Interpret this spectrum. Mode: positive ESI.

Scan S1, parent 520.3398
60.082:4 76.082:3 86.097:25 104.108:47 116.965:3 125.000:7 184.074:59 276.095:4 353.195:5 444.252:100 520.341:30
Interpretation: Level 3: LPC 18:2 | C26H50NO7P | [M+H]+. Eluted at 4.6 min.
Peak assignments: 60.082: C3H10N+; 86.097: C5H12N+; 104.108: C5H14NO+; 125.000: C2H6O4P+; 184.074: C5H15NO4P+; 520.341: C26H51NO7P+ (precursor)

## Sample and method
Acquired on: Orbitrap
Run details: run type: pooled QC
